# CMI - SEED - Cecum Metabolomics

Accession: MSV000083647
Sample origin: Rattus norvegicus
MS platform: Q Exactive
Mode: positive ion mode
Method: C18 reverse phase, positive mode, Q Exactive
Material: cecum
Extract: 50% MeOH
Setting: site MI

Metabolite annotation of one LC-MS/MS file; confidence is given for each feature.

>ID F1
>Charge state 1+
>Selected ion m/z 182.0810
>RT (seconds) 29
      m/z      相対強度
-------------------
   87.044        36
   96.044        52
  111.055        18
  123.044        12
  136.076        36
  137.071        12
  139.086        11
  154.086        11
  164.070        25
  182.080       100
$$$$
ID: The ion is C9H12NO3+. Estimated probability 1.00.
Assigned peaks: 182.080 precursor; 164.070 C9H10NO2+; 154.086 C8H12NO2+; 136.076 C8H10NO+; 123.044 C7H7O2+; 96.044 C5H6NO+; 87.044 C4H7O2+

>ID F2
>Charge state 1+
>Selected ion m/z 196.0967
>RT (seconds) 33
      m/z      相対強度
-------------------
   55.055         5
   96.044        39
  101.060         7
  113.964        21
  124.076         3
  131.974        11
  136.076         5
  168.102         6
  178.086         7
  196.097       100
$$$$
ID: The ion is C10H14NO3+. Estimated probability 0.97.
Candidates for C10H13NO3 [M+H]+, with the chance of each: 0.15 5-(4-oxo-1-pyridinyl)pentanoic acid, O=C(O)CCCCn1ccc(=O)cc1; 0.04 O=C([O-])CCCC[n+]1cccc(O)c1 (in silico); 0.81 something else
Assigned peaks: 196.097 precursor; 178.086 C10H12NO2+; 168.102 C9H14NO2+; 136.076 C8H10NO+; 124.076 C7H10NO+; 101.060 C5H9O2+; 96.044 C5H6NO+; 55.055 C4H7+

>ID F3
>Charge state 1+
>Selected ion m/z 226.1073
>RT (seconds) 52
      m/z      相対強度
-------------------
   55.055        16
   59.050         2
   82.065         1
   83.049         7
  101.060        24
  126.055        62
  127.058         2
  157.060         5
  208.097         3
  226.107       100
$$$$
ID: Best ion formula, uncertain: C11H16NO4+. Estimated probability 0.63.
Candidates for C11H15NO4 [M+H]+, with the chance of each: 0.35 5-(3-hydroxy-2-methyl-4-oxo-1-pyridinyl)pentanoic acid, Cc1c(O)c(=O)ccn1CCCCC(=O)O; 0.65 something else
Assigned peaks: 226.107 precursor; 208.097 C11H14NO3+; 126.055 C6H8NO2+; 101.060 C5H9O2+; 83.049 C5H7O+; 55.055 C4H7+

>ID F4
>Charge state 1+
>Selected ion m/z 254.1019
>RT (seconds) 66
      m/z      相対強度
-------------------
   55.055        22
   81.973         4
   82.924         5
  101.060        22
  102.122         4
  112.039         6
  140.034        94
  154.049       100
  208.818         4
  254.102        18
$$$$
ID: The ion is C12H16NO5+. Likely class: Pyridines and derivatives. Estimated probability 0.99.
Assigned peaks: 254.102 precursor; 154.049 C7H8NO3+; 140.034 C6H6NO3+; 112.039 C5H6NO2+; 101.060 C5H9O2+; 55.055 C4H7+

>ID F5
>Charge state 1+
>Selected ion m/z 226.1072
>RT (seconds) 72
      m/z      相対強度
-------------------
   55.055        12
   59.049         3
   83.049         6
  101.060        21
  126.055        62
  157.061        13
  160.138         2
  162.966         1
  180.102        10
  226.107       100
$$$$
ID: Best ion formula, uncertain: C11H16NO4+. Estimated probability 0.63.
Candidates for C11H15NO4 [M+H]+, with the chance of each: 0.35 5-(3-hydroxy-2-methyl-4-oxo-1-pyridinyl)pentanoic acid, Cc1c(O)c(=O)ccn1CCCCC(=O)O; 0.65 something else
Assigned peaks: 226.107 precursor; 180.102 C10H14NO2+; 126.055 C6H8NO2+; 101.060 C5H9O2+; 83.049 C5H7O+; 59.049 C3H7O+; 55.055 C4H7+

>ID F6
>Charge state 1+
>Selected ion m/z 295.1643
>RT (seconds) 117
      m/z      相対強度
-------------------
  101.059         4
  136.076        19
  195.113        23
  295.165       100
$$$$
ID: The ion is C15H23N2O4+. Estimated probability 0.99.
Assigned peaks: 295.165 precursor; 195.113 C10H15N2O2+; 136.076 C8H10NO+; 101.059 C5H9O2+

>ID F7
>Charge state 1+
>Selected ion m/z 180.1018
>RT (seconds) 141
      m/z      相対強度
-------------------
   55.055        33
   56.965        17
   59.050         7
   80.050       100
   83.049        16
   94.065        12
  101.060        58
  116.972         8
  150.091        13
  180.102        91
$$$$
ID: The ion is C10H14NO2+. Estimated probability 1.00.
Candidates for C10H14NO2 [M]+, with the chance of each: 0.29 carboxybutylpyridinium, O=C(O)CCCC[n+]1ccccc1; 0.71 something else
Assigned peaks: 180.102 precursor; 150.091 C9H12NO+; 101.060 C5H9O2+; 94.065 C6H8N+; 83.049 C5H7O+; 80.050 C5H6N+; 59.050 C3H7O+; 55.055 C4H7+

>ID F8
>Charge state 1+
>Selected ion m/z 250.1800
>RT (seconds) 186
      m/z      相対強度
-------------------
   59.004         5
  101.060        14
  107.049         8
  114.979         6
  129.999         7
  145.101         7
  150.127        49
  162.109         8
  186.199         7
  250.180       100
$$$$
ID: The ion is C15H24NO2+. Estimated probability 0.95.
Assigned peaks: 250.180 precursor; 150.127 C10H16N+; 145.101 C11H13+; 107.049 C7H7O+; 101.060 C5H9O2+

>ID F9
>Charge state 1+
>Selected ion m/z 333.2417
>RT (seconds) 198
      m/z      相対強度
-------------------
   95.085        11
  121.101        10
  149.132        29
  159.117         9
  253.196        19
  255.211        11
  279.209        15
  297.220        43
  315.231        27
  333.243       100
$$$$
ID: Level 3: related to the [M+H-H2O]+ ion of 5,9-dimethyltetracyclo[11.2.1.0,.0,]hexadecane-5,14-dicarboxylic acid, CC1(C(=O)O)CCCC2(C)C3CCC4CC3(CCC12)CC4C(=O)O, with +CH4 (+16.0313 Da). 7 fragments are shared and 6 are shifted. That gives C21H33O3+. The formula is firmer than the structure.
Assigned peaks: 333.243 precursor; 315.231 C21H31O2+; 297.220 C21H29O+; 255.211 C19H27+; 159.117 C12H15+; 149.132 C11H17+; 121.101 C9H13+; 95.085 C7H11+

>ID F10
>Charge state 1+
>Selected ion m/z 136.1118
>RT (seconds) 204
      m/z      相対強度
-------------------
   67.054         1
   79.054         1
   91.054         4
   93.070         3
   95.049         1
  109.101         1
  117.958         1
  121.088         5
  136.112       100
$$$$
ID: The ion is C9H14N+. Estimated probability 1.00.
Assigned peaks: 136.112 precursor; 121.088 C8H11N+•; 109.101 C8H13+; 93.070 C7H9+; 91.054 C7H7+; 79.054 C6H7+; 67.054 C5H7+

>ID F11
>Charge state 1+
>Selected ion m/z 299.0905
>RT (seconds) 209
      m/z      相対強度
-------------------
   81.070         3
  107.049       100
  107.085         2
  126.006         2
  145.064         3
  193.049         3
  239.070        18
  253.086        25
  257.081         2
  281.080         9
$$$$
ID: The ion is C17H15O5+. Estimated probability 1.00.
Assigned peaks: 281.080 C17H13O4+; 253.086 C16H13O3+; 239.070 C15H11O3+; 107.049 C7H7O+

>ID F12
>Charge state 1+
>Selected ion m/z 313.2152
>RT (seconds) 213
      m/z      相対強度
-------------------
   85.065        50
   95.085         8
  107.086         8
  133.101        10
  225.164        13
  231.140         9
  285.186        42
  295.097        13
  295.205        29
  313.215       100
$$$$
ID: The ion is C21H29O2+. Likely class: Steroids and steroid derivatives. Estimated probability 1.00.
Candidates for C21H28O2 [M+H]+, with the chance of each: 0.37 dydrogesterone, CC(=O)C1CCC2C3C=CC4=CC(=O)CCC4(C)C3CCC12C; 0.15 CC(=O)C1CCC2C3C(=O)C=C4C=CCCC4(C)C3CCC12C; 0.12 CC(=O)C1CCC2C3CC=C4C=CCCC4(C)C3C(=O)CC12C; 0.07 CC(=O)C1CCC2C3CC(=O)C4=CC=CCC4(C)C3CCC12C; 0.04 CC(=O)C1CCC2C3C=CC4=CCC(=O)CC4(C)C3CCC12C; 0.25 something else
Assigned peaks: 313.215 precursor; 295.205 C21H27O+; 225.164 C17H21+; 133.101 C10H13+; 107.086 C8H11+; 95.085 C7H11+; 85.065 C5H9O+
